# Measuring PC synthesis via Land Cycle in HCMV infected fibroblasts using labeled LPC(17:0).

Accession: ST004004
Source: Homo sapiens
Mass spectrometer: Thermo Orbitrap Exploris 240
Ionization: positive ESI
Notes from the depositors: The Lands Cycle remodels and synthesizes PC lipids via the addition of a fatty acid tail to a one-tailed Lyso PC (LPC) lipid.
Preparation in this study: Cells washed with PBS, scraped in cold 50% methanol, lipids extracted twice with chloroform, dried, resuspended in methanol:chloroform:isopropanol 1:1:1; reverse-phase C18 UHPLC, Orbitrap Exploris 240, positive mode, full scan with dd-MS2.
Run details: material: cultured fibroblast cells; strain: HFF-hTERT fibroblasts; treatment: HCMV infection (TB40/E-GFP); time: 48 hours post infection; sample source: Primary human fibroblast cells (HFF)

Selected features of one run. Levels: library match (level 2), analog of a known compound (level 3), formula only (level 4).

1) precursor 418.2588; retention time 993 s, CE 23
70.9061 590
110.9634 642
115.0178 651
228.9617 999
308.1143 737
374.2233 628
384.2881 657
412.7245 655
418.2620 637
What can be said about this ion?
No annotation.

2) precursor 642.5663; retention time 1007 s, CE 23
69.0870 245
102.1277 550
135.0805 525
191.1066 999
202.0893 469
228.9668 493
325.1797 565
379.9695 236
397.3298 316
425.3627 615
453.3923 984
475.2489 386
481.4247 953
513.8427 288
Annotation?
Composition C38H76NO6+; not identified further. Likely class: Glycerolipids. Confidence 1.00.
Fragment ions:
- m/z 135.0805 C9H11O+
- m/z 191.1066 C12H15O2+
- m/z 425.3627 C26H49O4+
- m/z 453.3923 C28H53O4+
- m/z 481.4247 C30H57O4+

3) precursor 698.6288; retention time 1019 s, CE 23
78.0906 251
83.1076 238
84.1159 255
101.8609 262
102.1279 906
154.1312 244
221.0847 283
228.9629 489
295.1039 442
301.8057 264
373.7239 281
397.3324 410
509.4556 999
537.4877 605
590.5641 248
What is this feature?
Composition C42H84NO6+; not identified further. Likely class: Glycerolipids. Confidence 1.00.
Fragment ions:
- m/z 397.3324 C24H45O4+
- m/z 509.4556 C32H61O4+
- m/z 537.4877 C34H65O4+

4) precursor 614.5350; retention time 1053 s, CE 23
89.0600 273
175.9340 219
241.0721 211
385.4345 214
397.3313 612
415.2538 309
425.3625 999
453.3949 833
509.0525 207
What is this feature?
Ion C36H72NO6+, likely [M+NH4]+ of C36H68O6; structure open. Likely class: Glycerolipids. Confidence 0.97.
Fragment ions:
- m/z 397.3313 C24H45O4+
- m/z 425.3625 C26H49O4+
- m/z 453.3949 C28H53O4+

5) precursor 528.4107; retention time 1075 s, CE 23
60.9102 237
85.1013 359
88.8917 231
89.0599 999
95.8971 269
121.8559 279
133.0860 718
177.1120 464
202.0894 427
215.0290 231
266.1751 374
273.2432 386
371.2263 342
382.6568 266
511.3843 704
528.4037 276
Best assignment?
Composition C26H58NO9+; not identified further. Likely class: Organooxygen compounds. Confidence 0.98.
Fragment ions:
- m/z 85.1013 C6H13+
- m/z 89.0599 C4H9O2+
- m/z 133.0860 C6H13O3+
- m/z 177.1120 C8H17O4+
- m/z 266.1751 C15H24NO3+
- m/z 273.2432 C16H33O3+
- m/z 511.3843 C26H55O9+ (NH3 lost)

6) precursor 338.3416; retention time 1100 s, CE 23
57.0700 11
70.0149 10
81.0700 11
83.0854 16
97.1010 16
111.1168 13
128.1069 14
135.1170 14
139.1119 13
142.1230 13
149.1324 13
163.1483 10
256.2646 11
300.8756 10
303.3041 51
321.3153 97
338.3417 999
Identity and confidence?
Ion C22H44NO+, likely [M+H]+ of C22H43NO; structure open. Likely class: Fatty Acyls. Confidence 0.93.
Fragment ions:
- m/z 57.0700 C4H9+
- m/z 81.0700 C6H9+
- m/z 83.0854 C6H11+
- m/z 97.1010 C7H13+
- m/z 111.1168 C8H15+
- m/z 128.1069 C7H14NO+
- m/z 135.1170 C10H15+
- m/z 139.1119 C9H15O+
- m/z 142.1230 C8H16NO+
- m/z 149.1324 C11H17+
- m/z 163.1483 C12H19+
- m/z 303.3041 C22H39+ (H2O + NH3 lost)
- m/z 321.3153 C22H41O+ (NH3 lost)
- m/z 338.3417 C22H44NO+ precursor

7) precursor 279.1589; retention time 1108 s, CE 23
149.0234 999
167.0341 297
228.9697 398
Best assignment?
Composition C16H23O4+; not identified further. Likely class: Benzene and substituted derivatives. Confidence 1.00.
Fragment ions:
- m/z 149.0234 C8H5O3+
- m/z 167.0341 C8H7O4+
Chance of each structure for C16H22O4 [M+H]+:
- 37% Diisobutyl phthalate, CC(C)COC(=O)c1ccccc1C(=O)OCC(C)C
- 6% MEHP, CCCCC(CC)COC(=O)c1ccccc1C(=O)O
- 6% Octyl hydrogen phthalate, CCCCCCCCOC(=O)c1ccccc1C(=O)O
- 5% Dibutyl phthalate, CCCCOC(=O)c1ccccc1C(=O)OCCCC
- 4% 2-Methyl butyl propyl phthalate, CCCOC(=O)c1ccccc1C(=O)OCC(C)CC
- 42% other

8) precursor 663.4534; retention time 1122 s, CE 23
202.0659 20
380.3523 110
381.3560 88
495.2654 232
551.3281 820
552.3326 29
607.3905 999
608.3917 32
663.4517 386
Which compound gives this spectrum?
Formula C42H63O4P, ion [M+H]+. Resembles Tris(2,4-di-tert-butylphenyl)phosphate (O(c1ccc(C(C)(C)C)cc1C(C)(C)C)P(=O)(Oc1ccc(C(C)(C)C)cc1C(C)(C)C)Oc1ccc(C(C)(C)C)cc1C(C)(C)C) but not peak for peak; possibly an isomer. Belongs to Organic acids and derivatives / Organic phosphoric acids and derivatives.
Fragment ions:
- m/z 495.2654 C30H40O4P+
- m/z 551.3281 C34H48O4P+
- m/z 607.3905 C38H56O4P+ (C4H8 lost)
- m/z 663.4517 C42H64O4P+ precursor

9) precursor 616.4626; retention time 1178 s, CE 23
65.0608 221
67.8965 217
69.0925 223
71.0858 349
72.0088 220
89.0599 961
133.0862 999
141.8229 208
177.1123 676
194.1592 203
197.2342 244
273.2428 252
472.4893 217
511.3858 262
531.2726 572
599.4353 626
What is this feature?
Composition C30H66NO11+; not identified further. Confidence 0.98.
Fragment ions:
- m/z 71.0858 C5H11+
- m/z 89.0599 C4H9O2+
- m/z 133.0862 C6H13O3+
- m/z 177.1123 C8H17O4+
- m/z 273.2428 C16H33O3+
- m/z 511.3858 C29H53NO6+•
- m/z 599.4353 C30H63O11+ (NH3 lost)

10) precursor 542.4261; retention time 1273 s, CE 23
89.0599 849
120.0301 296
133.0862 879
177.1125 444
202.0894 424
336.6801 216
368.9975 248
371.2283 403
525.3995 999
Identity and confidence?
Composition C27H60NO9+; not identified further. Likely class: Organooxygen compounds. Confidence 1.00.
Fragment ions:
- m/z 89.0599 C4H9O2+
- m/z 133.0862 C6H13O3+
- m/z 177.1125 C8H17O4+
- m/z 371.2283 C16H35O9+
- m/z 525.3995 C27H57O9+ (NH3 lost)

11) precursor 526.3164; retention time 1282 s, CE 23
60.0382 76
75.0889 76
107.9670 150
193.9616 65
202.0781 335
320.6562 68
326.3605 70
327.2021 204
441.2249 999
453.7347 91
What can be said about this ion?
Unknown.

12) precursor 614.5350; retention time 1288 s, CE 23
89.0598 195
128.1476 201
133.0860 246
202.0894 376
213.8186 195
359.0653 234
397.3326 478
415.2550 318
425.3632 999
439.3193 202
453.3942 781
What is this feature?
Ion C36H72NO6+, likely [M+NH4]+ of C36H68O6; structure open. Likely class: Glycerolipids. Confidence 0.95.
Fragment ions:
- m/z 425.3632 C26H49O4+
- m/z 453.3942 C28H53O4+

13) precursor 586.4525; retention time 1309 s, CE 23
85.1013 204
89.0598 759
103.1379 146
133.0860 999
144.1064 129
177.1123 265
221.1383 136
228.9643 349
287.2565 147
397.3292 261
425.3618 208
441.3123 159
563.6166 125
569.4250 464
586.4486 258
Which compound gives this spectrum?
Ion C29H64NO10+, likely [M+NH4]+ of C29H60O10; structure open. Likely class: Organooxygen compounds. Confidence 0.94.
Fragment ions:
- m/z 85.1013 C6H13+
- m/z 89.0598 C4H9O2+
- m/z 133.0860 C6H13O3+
- m/z 177.1123 C8H17O4+
- m/z 221.1383 C10H21O5+
- m/z 425.3618 C26H49O4+
- m/z 569.4250 C29H61O10+ (NH3 lost)
- m/z 586.4486 C29H64NO10+ precursor
Chance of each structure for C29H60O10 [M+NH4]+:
- 52% CCCCCCCCCCCOCCOCCOCCOCCOCCOCCOCCOCCOCCO
- 48% other

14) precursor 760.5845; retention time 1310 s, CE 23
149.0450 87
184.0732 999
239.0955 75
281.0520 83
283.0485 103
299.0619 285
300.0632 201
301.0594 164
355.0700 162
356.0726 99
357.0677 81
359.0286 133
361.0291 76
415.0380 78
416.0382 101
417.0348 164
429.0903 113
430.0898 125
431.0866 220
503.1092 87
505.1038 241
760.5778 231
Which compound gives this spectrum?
Lipid: PC 34:1 (C42H82NO8P, [M+H]+). Sum composition; the individual chains are not resolved.
Fragment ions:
- m/z 149.0450 C5H9O5+
- m/z 184.0732 C5H15NO4P+
- m/z 760.5778 C42H83NO8P+ precursor

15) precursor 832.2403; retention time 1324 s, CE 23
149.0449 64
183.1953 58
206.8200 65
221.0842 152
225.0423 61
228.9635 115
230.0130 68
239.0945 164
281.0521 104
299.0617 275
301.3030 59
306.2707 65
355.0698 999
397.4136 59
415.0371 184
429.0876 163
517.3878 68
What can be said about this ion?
Unassigned.

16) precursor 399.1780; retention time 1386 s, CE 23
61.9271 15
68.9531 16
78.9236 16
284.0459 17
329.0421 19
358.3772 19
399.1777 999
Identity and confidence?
Unassigned.

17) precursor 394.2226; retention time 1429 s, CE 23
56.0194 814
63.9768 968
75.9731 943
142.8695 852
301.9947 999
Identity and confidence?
Unassigned.

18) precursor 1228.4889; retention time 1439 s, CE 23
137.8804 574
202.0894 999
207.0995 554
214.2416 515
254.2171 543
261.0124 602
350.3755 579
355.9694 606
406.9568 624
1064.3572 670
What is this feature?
No annotation.

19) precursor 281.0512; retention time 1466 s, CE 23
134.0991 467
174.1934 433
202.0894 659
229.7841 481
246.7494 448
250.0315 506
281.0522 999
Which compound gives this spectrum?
Unassigned.

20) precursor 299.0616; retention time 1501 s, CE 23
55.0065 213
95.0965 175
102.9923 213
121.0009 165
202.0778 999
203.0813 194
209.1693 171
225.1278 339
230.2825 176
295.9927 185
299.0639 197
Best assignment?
No annotation.
